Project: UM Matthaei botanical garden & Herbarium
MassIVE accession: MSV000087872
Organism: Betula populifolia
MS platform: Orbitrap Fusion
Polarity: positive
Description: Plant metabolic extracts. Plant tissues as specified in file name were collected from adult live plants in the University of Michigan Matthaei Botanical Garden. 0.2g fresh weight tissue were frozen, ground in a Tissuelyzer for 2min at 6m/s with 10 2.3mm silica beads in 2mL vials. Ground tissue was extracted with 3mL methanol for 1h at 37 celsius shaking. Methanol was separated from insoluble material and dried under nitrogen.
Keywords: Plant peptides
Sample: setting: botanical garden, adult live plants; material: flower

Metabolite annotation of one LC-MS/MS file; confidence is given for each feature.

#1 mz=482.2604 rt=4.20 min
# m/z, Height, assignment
71.050, 5, C4H7O+
73.029, 8, C3H5O2+
85.029, 19, C4H5O2+
93.070, 10, C7H9+
97.029, 13, C5H5O2+
107.086, 9, C8H11+
115.039, 10, C5H7O3+
119.086, 5, C9H11+
125.133, 8, C9H17+
127.039, 11, C6H7O3+
133.050, 19, C5H9O4+
135.117, 26, C10H15+
145.050, 19, C6H9O4+
153.128, 100, C10H17O+
163.060, 9, C6H11O5+
165.128, 6, C11H17O+
241.070, 5, C11H13O6+
259.081, 5, C11H15O7+
295.102, 5, C11H19O9+
315.181, 10, C16H27O6+
319.045, 12, 
320.048, 34, 
Interpretation: Ion C21H40NO11+, likely [M+NH4]+ of C21H36O11; structure open.

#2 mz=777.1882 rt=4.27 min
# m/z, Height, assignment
127.039, 3, 
151.039, 100, C8H7O3+
169.050, 4, 
295.082, 10, C14H15O7+
303.050, 42, C15H11O7+
313.091, 12, C14H17O8+
380.706, 2, 
670.379, 3, 
Interpretation: Ion formula C35H37O20+; adduct and structure open.

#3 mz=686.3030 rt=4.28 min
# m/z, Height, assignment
71.050, 5, C4H7O+
85.029, 11, C4H5O2+
129.055, 10, C6H9O3+
137.060, 13, C8H9O2+
147.066, 4, 
151.076, 19, C9H11O2+
163.075, 10, C10H11O2+
164.092, 3, 
175.076, 4, C11H11O2+
177.091, 11, C11H13O2+
189.091, 5, C12H13O2+
219.102, 7, C13H15O3+
221.118, 6, C13H17O3+
285.112, 4, 
287.128, 23, C17H19O4+
311.128, 3, 
313.144, 24, C19H21O4+
331.154, 100, C19H23O5+
343.154, 13, C20H23O5+
355.154, 3, 
367.154, 8, C22H23O5+
385.164, 5, C22H25O6+
Interpretation: Ion C32H48NO15+, likely [M+NH4]+ of C32H44O15; structure open.
Possible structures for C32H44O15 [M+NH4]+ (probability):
  COc1cc(C2Oc3c(OC)cc(CCCO)cc3C2COC2OC(COC3OC(C)C(O)C(O)C3O)C(O)C(O)C2O)ccc1O (0.11)
  COc1cc(C2Oc3c(OC)cc(CCCOC4OC(CO)C(O)C(O)C4O)cc3C2COC2OC(C)C(O)C(O)C2O)ccc1O (0.05)
  COc1cc(C2Oc3c(OC)cc(CCCO)cc3C2COC2OC(CO)C(O)C(O)C2O)ccc1OC1OC(C)C(O)C(O)C1O (in silico) (0.05)
  something else (0.79)

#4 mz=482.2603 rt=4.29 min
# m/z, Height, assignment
73.029, 5, C3H5O2+
85.029, 10, C4H5O2+
97.029, 10, C5H5O2+
107.086, 3, 
115.039, 7, C5H7O3+
119.086, 5, C9H11+
125.133, 3, 
127.039, 5, C6H7O3+
133.050, 13, C5H9O4+
135.117, 16, C10H15+
145.050, 13, C6H9O4+
153.128, 100, C10H17O+
163.061, 6, C6H11O5+
165.127, 3, 
241.071, 3, 
259.082, 4, C11H15O7+
295.102, 6, C11H19O9+
297.169, 4, 
315.181, 9, C16H27O6+
319.045, 22, 
320.048, 54, 
333.192, 3, 
Interpretation: Ion C21H40NO11+, likely [M+NH4]+ of C21H36O11; structure open.

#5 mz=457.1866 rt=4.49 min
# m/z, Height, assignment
69.034, 7, C4H5O+
111.044, 31, C6H7O2+
131.049, 19, C9H7O+
137.060, 38, C8H9O2+
161.060, 38, C10H9O2+
162.068, 19, C10H10O2+•
163.075, 46, C10H11O2+
177.055, 7, C10H9O3+
179.070, 9, C10H11O3+
187.076, 11, C12H11O2+
205.086, 15, C12H13O3+
217.086, 21, C13H13O3+
285.112, 42, C17H17O4+
297.112, 100, C18H17O4+
303.124, 6, C17H19O5+
309.113, 6, C19H17O4+
311.128, 22, C19H19O4+
315.123, 43, C18H19O5+
323.128, 35, C20H19O4+
341.139, 13, C20H21O5+
427.176, 5, C24H27O7+ (CH2O lost)
439.174, 6, C25H27O7+ (H2O lost)
Interpretation: Ion formula C25H29O8+; adduct and structure open.

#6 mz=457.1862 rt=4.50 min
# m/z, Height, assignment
69.034, 9, C4H5O+
111.044, 29, C6H7O2+
131.049, 22, C9H7O+
137.060, 37, C8H9O2+
147.044, 5, C9H7O2+
149.060, 6, C9H9O2+
161.060, 39, C10H9O2+
162.068, 21, C10H10O2+•
163.075, 36, C10H11O2+
165.055, 5, C9H9O3+
177.055, 7, C10H9O3+
179.070, 8, C10H11O3+
187.075, 12, C12H11O2+
205.086, 13, C12H13O3+
217.086, 17, C13H13O3+
285.112, 42, C17H17O4+
297.112, 100, C18H17O4+
309.112, 5, C19H17O4+
311.128, 17, C19H19O4+
315.123, 31, C18H19O5+
323.128, 25, C20H19O4+
341.138, 7, C20H21O5+
Interpretation: Ion formula C25H29O8+; adduct and structure open.

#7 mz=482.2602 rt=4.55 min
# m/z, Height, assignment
69.034, 2, 
71.050, 3, 
81.070, 2, 
85.029, 3, 
87.045, 3, 
93.070, 3, 
97.029, 6, C5H5O2+
115.039, 17, C5H7O3+
133.050, 17, C5H9O4+
135.117, 8, C10H15+
145.050, 3, 
153.128, 100, C10H17O+
295.103, 2, 
Interpretation: Ion C21H40NO11+, likely [M+NH4]+ of C21H36O11; structure open.
Possible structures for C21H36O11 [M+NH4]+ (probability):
  C=CC1(C)CCC(C(C)(C)OC2OC(COC3OCC(O)(CO)C3O)C(O)C(O)C2O)O1 (0.13)
  CC1(C)C2CCC(O)(COC3OC(COC4OCC(O)(CO)C4O)C(O)C(O)C3O)C1C2 (0.04)
  CC1(C)OC2(C)CCC1CC2OC1OC(COC2OCC(O)(CO)C2O)C(O)C(O)C1O (0.04)
  Linalool oxide D 3-[apiosyl-(1->6)-glucoside], C=CC1(C)CCC(OC2OC(COC3OCC(O)(CO)C3O)C(O)C(O)C2O)C(C)(C)O1 (0.04)
  something else (0.75)

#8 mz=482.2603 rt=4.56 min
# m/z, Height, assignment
69.034, 3, 
71.050, 2, 
85.029, 3, 
87.045, 4, C4H7O2+
93.070, 3, 
97.029, 7, C5H5O2+
115.039, 18, C5H7O3+
127.039, 2, 
133.050, 22, C5H9O4+
135.117, 10, C10H15+
145.049, 2, 
153.128, 100, C10H17O+
171.138, 2, 
295.102, 2, 
320.048, 2, 
Interpretation: Ion C21H40NO11+, likely [M+NH4]+ of C21H36O11; structure open.
Possible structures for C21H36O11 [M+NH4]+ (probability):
  C=CC1(C)CCC(C(C)(C)OC2OC(COC3OCC(O)(CO)C3O)C(O)C(O)C2O)O1 (0.13)
  CC1(C)C2CCC(O)(COC3OC(COC4OCC(O)(CO)C4O)C(O)C(O)C3O)C1C2 (0.04)
  CC1(C)OC2(C)CCC1CC2OC1OC(COC2OCC(O)(CO)C2O)C(O)C(O)C1O (0.04)
  Linalool oxide D 3-[apiosyl-(1->6)-glucoside], C=CC1(C)CCC(OC2OC(COC3OCC(O)(CO)C3O)C(O)C(O)C2O)C(C)(C)O1 (0.04)
  something else (0.75)

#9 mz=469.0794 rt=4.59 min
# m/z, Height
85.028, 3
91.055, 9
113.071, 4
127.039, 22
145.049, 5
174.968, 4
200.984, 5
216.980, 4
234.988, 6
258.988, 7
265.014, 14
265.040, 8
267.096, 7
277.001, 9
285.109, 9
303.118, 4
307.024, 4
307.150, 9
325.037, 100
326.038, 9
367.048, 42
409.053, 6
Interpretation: Unknown.

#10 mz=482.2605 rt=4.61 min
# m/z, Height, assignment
57.071, 24, C4H9+
69.034, 2, 
73.029, 7, C3H5O2+
85.029, 16, C4H5O2+
85.065, 88, C5H9O+
97.029, 11, C5H5O2+
115.039, 12, C5H7O3+
127.039, 7, C6H7O3+
133.050, 13, C5H9O4+
145.050, 13, C6H9O4+
153.128, 100, C10H17O+
163.060, 3, 
171.138, 5, C10H19O2+
199.096, 3, 
217.108, 6, C10H17O5+
241.070, 3, 
247.118, 5, C11H19O6+
259.082, 3, 
303.050, 3, 
304.053, 7, 
305.055, 5, 
306.058, 8, 
Interpretation: Ion C21H40NO11+, likely [M+NH4]+ of C21H36O11; structure open.

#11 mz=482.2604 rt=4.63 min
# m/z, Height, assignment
57.071, 20, C4H9+
69.034, 5, C4H5O+
73.029, 9, C3H5O2+
85.029, 16, C4H5O2+
85.065, 78, C5H9O+
97.029, 12, C5H5O2+
115.039, 10, C5H7O3+
121.065, 4, 
127.039, 10, C6H7O3+
133.050, 17, C5H9O4+
145.050, 13, C6H9O4+
153.128, 100, C10H17O+
163.060, 4, 
171.138, 7, C10H19O2+
199.096, 4, 
217.107, 5, C10H17O5+
247.117, 7, C11H19O6+
303.051, 11, 
304.053, 27, 
305.055, 22, 
306.058, 29, 
320.049, 6, 
Interpretation: Ion C21H40NO11+, likely [M+NH4]+ of C21H36O11; structure open.

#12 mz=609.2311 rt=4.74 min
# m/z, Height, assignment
139.040, 2, 
176.045, 5, 
204.075, 3, 
277.105, 14, C13H18NaO5+
324.097, 13, C17H17NaO5+•
355.115, 100, C18H20NaO6+
579.222, 3, 
609.229, 31, C31H38NaO11+ (precursor)
Interpretation: Ion C31H38NaO11+, likely [M+Na]+ of C31H38O11; structure open.
